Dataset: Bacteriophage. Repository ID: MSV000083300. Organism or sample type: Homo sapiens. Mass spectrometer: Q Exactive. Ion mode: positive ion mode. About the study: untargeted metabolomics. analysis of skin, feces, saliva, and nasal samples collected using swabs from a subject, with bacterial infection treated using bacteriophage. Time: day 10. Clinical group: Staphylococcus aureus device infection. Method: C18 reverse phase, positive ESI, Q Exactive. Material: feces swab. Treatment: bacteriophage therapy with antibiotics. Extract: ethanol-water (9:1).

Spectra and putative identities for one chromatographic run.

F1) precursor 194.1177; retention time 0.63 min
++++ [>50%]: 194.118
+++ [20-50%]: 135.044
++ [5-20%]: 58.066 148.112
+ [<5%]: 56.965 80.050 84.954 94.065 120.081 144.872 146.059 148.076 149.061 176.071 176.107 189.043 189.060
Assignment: Ion C11H16NO2+, likely [M+H]+ of C11H15NO2; structure open.
Annotated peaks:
58.066: C3H8N+
80.050: C5H6N+
94.065: C6H8N+
120.081: C8H10N+ (C3H6O2 lost)
135.044: C8H7O2+ (C3H9N lost)
146.059: C9H8NO+ (C2H8O lost)
148.076: C9H10NO+ (C2H6O lost)
148.112: C10H14N+ (CH2O2 lost)
149.061: C9H9O2+ (C2H7N lost)
176.107: C11H14NO+ (H2O lost)
194.118: precursor

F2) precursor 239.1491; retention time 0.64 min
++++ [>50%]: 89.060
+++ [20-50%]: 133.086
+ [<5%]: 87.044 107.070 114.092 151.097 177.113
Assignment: The ion is C10H23O6+. Likely class: Organooxygen compounds.
Annotated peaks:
89.060: C4H9O2+
133.086: C6H13O3+

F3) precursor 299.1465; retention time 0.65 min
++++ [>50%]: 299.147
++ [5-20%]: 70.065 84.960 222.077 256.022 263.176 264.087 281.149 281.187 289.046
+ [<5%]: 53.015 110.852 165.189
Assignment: No confident match or formula.

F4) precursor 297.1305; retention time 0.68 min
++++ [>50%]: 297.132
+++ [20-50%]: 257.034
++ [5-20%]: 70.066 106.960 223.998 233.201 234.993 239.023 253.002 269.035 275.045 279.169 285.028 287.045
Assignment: Unknown.

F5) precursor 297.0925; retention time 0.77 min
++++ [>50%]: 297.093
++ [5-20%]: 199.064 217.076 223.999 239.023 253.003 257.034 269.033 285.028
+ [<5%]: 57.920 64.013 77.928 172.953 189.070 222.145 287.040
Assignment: No annotation.

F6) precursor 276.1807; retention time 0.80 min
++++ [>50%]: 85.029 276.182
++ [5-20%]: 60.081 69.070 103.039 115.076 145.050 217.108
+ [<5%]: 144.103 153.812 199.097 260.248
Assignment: Lipid: CAR 6:0;O (C13H25NO5, [M+H]+).
Annotated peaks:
60.081: C3H10N+
69.070: C5H9+
85.029: C4H5O2+
103.039: C4H7O3+
115.076: C6H11O2+
145.050: C6H9O4+
199.097: C10H15O4+ (C3H11NO lost)
217.108: C10H17O5+ (C3H9N lost)
276.182: precursor

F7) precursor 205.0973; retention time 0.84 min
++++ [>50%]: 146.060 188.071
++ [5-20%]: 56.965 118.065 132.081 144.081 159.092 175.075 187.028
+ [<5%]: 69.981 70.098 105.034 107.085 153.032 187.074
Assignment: [M+H]+ of Tryptophan (C11H12N2O2); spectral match. NC(Cc1c[nH]c2ccccc12)C(=O)O Ambiguous: O=C(O)CNCc1c[nH]c2ccccc12 fits too. Belongs to Organoheterocyclic compounds / Indoles and derivatives.
Annotated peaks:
118.065: C8H8N+ (C3H5NO2 lost)
132.081: C9H10N+ (C2H3NO2 lost)
144.081: C10H10N+ (CH3NO2 lost)
146.060: C9H8NO+ (C2H5NO lost)
159.092: C10H11N2+ (CH2O2 lost)
188.071: C11H10NO2+ (NH3 lost)

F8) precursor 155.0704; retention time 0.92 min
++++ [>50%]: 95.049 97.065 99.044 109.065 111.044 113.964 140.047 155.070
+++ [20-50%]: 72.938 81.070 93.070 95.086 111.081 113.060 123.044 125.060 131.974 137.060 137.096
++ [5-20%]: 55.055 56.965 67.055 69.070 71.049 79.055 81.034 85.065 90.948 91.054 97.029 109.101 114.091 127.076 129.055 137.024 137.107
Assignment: The ion is C8H11O3+.
Annotated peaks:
55.055: C4H7+
67.055: C5H7+ (C3H4O3 lost)
69.070: C5H9+ (C3H2O3 lost)
71.049: C4H7O+ (C4H4O2 lost)
79.055: C6H7+ (C2H4O3 lost)
81.034: C5H5O+ (C3H6O2 lost)
81.070: C6H9+ (C2H2O3 lost)
85.065: C5H9O+ (C3H2O2 lost)
91.054: C7H7+ (CH2O2 + H2O lost)
93.070: C7H9+ (CH2O3 lost)
95.049: C6H7O+ (C2H4O2 lost)
97.029: C5H5O2+ (C3H6O lost)
97.065: C6H9O+ (C2H2O2 lost)
99.044: C5H7O2+ (C3H4O lost)
109.065: C7H9O+ (CH2O2 lost)
111.044: C6H7O2+ (C2H4O lost)
111.081: C7H11O+ (CO2 lost)
113.060: C6H9O2+ (C2H2O lost)
123.044: C7H7O2+ (CH4O lost)
125.060: C7H9O2+ (CH2O lost)
127.076: C7H11O2+ (CO lost)
129.055: C6H9O3+ (C2H2 lost)
137.060: C8H9O2+ (H2O lost)
140.047: C7H8O3+•
155.070: precursor

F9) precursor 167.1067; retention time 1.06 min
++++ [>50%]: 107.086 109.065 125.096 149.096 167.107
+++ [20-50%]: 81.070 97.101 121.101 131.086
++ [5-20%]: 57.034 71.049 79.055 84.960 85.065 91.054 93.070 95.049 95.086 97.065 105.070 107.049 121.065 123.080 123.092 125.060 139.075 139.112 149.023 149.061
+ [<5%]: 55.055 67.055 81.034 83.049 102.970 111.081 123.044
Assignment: The ion is C10H15O2+.
Annotated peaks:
55.055: C4H7+
57.034: C3H5O+
67.055: C5H7+
71.049: C4H7O+ (C6H8O lost)
79.055: C6H7+ (C4H8O2 lost)
81.034: C5H5O+ (C5H10O lost)
81.070: C6H9+ (C4H6O2 lost)
83.049: C5H7O+ (C5H8O lost)
85.065: C5H9O+ (C5H6O lost)
91.054: C7H7+ (C3H8O2 lost)
93.070: C7H9+ (C3H6O2 lost)
95.049: C6H7O+ (C4H8O lost)
95.086: C7H11+ (C3H4O2 lost)
97.065: C6H9O+ (C4H6O lost)
97.101: C7H13+ (C3H2O2 lost)
105.070: C8H9+ (C2H6O2 lost)
107.049: C7H7O+ (C3H8O lost)
107.086: C8H11+ (C2H4O2 lost)
109.065: C7H9O+ (C3H6O lost)
111.081: C7H11O+ (C3H4O lost)
121.065: C8H9O+ (C2H6O lost)
121.101: C9H13+ (CH2O2 lost)
123.044: C7H7O2+ (C3H8 lost)
123.080: C8H11O+ (C2H4O lost)
125.060: C7H9O2+ (C3H6 lost)
125.096: C8H13O+ (C2H2O lost)
131.086: C10H11+ (2 H2O lost)
139.075: C8H11O2+ (C2H4 lost)
139.112: C9H15O+ (CO lost)
149.096: C10H13O+ (H2O lost)
167.107: precursor

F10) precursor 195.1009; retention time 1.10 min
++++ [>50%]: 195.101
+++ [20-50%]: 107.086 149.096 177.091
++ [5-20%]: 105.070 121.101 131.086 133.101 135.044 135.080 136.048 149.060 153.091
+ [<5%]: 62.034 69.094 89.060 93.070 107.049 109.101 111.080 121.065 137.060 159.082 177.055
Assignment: The ion is C11H15O3+.
Annotated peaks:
93.070: C7H9+
105.070: C8H9+ (C3H6O3 lost)
107.049: C7H7O+ (C4H8O2 lost)
107.086: C8H11+ (C3H4O3 lost)
109.101: C8H13+ (C3H2O3 lost)
111.080: C7H11O+ (C4H4O2 lost)
121.065: C8H9O+ (C3H6O2 lost)
121.101: C9H13+ (C2H2O3 lost)
131.086: C10H11+ (CH2O2 + H2O lost)
133.101: C10H13+ (CH2O3 lost)
135.044: C8H7O2+ (C3H8O lost)
135.080: C9H11O+ (C2H4O2 lost)
137.060: C8H9O2+ (C3H6O lost)
149.060: C9H9O2+ (C2H6O lost)
149.096: C10H13O+ (CH2O2 lost)
153.091: C9H13O2+ (C2H2O lost)
159.082: C11H11O+ (2 H2O lost)
177.091: C11H13O2+ (H2O lost)
195.101: precursor

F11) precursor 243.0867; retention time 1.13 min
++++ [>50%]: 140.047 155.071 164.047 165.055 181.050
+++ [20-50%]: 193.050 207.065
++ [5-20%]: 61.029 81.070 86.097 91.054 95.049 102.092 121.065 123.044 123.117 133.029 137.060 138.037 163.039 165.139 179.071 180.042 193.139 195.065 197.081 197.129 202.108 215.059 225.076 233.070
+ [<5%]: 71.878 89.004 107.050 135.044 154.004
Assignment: Ion C11H15O6+, likely [M+H]+ of C11H14O6; structure open. Likely class: Organooxygen compounds.
Annotated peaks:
61.029: C2H5O2+
81.070: C6H9+
91.054: C7H7+
95.049: C6H7O+
107.050: C7H7O+
121.065: C8H9O+
123.044: C7H7O2+
133.029: C8H5O2+
135.044: C8H7O2+
137.060: C8H9O2+
140.047: C7H8O3+•
155.071: C8H11O3+ (C3H4O3 lost)
163.039: C9H7O3+ (C2H8O3 lost)
164.047: C9H8O3+•
165.055: C9H9O3+ (C2H6O3 lost)
179.071: C10H11O3+ (CH2O2 + H2O lost)
181.050: C9H9O4+ (C2H6O2 lost)
193.050: C10H9O4+ (CH6O2 lost)
195.065: C10H11O4+ (CH4O2 lost)
197.081: C10H13O4+ (CH2O2 lost)
207.065: C11H11O4+ (2 H2O lost)
225.076: C11H13O5+ (H2O lost)
Candidates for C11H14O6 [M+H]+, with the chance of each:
2,3-dihydroxy-1-(4-hydroxy-3,5-dimethoxyphenyl)propan-1-one, COc1cc(C(=O)C(O)CO)cc(OC)c1O, p=0.48
methyl 2-hydroxy-2-(4-hydroxy-3,5-dimethoxyphenyl)acetate, COC(=O)C(O)c1cc(OC)c(O)c(OC)c1, p=0.04
something else, p=0.48

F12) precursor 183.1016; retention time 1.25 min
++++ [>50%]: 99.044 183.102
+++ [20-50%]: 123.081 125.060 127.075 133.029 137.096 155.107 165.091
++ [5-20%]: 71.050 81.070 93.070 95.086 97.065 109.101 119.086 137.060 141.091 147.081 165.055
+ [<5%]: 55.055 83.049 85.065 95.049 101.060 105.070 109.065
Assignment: The ion is C10H15O3+.
Annotated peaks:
71.050: C4H7O+
81.070: C6H9+
93.070: C7H9+ (C3H6O3 lost)
95.086: C7H11+ (C3H4O3 lost)
97.065: C6H9O+ (C4H6O2 lost)
99.044: C5H7O2+ (C5H8O lost)
109.101: C8H13+ (C2H2O3 lost)
119.086: C9H11+ (CH2O2 + H2O lost)
123.081: C8H11O+ (C2H4O2 lost)
125.060: C7H9O2+ (C3H6O lost)
127.075: C7H11O2+ (C3H4O lost)
137.060: C8H9O2+ (C2H6O lost)
137.096: C9H13O+ (CH2O2 lost)
141.091: C8H13O2+ (C2H2O lost)
147.081: C10H11O+ (2 H2O lost)
155.107: C9H15O2+ (CO lost)
165.091: C10H13O2+ (H2O lost)
183.102: precursor

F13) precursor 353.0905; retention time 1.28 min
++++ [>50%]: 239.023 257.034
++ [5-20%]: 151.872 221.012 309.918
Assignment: No annotation.

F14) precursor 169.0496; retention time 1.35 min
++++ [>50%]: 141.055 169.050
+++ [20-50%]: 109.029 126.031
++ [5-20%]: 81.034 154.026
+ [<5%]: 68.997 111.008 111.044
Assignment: The ion is C8H9O4+.
Annotated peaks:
81.034: C5H5O+ (C3H4O3 lost)
109.029: C6H5O2+ (C2H4O2 lost)
126.031: C6H6O3+•
141.055: C7H9O3+ (CO lost)
169.050: precursor

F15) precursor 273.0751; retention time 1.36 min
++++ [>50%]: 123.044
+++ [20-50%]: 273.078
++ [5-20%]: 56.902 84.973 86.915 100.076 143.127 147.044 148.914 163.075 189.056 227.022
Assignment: The ion is C15H13O5+.
Annotated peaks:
123.044: C7H7O2+
147.044: C9H7O2+
189.056: C11H9O3+ (C4H4O2 lost)
273.078: precursor

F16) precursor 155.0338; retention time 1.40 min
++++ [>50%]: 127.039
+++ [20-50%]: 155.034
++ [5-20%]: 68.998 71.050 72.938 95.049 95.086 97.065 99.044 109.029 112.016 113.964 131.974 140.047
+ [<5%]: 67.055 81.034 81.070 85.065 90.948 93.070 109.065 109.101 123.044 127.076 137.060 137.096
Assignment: Ion C7H7O4+, likely [M+H]+ of C7H6O4; structure open.
Annotated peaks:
68.998: C3HO2+ (C4H6O2 lost)
71.050: C4H7O+ (C3O3 lost)
81.034: C5H5O+ (C2H2O3 lost)
99.044: C5H7O2+ (C2O2 lost)
109.029: C6H5O2+ (CH2O2 lost)
127.039: C6H7O3+ (CO lost)
155.034: precursor

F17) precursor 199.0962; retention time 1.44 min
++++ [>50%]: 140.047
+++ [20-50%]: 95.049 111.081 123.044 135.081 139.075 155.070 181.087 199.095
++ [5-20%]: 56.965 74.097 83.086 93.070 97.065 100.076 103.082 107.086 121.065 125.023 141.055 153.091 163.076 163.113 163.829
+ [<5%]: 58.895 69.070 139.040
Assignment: Ion C10H15O4+, likely [M+H]+ of C10H14O4; structure open.
Annotated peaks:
69.070: C5H9+
83.086: C6H11+
93.070: C7H9+
95.049: C6H7O+
97.065: C6H9O+
107.086: C8H11+ (C2H4O4 lost)
111.081: C7H11O+ (C3H4O3 lost)
121.065: C8H9O+ (C2H6O3 lost)
123.044: C7H7O2+ (C3H8O2 lost)
125.023: C6H5O3+ (C4H10O lost)
135.081: C9H11O+ (CH2O2 + H2O lost)
139.075: C8H11O2+ (C2H4O2 lost)
140.047: C7H8O3+•
141.055: C7H9O3+ (C3H6O lost)
153.091: C9H13O2+ (CH2O2 lost)
155.070: C8H11O3+ (C2H4O lost)
163.076: C10H11O2+ (2 H2O lost)
181.087: C10H13O3+ (H2O lost)
199.095: precursor

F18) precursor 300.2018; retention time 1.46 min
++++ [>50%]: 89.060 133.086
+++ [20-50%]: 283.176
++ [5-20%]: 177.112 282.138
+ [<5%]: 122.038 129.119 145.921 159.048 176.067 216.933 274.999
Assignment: Best structure, with high confidence: Hexaethylene glycol, OCCOCCOCCOCCOCCOCCO (C12H26O7, [M+NH4]+). Likely class: Organooxygen compounds.
Annotated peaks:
89.060: C4H9O2+ from *CCOCCO
133.086: C6H13O3+ from *CCOCCOCCO
283.176: C12H27O7+ (NH3 lost)
Candidates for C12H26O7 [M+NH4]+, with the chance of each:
Hexaethylene glycol, OCCOCCOCCOCCOCCOCCO, p=0.93
something else, p=0.07
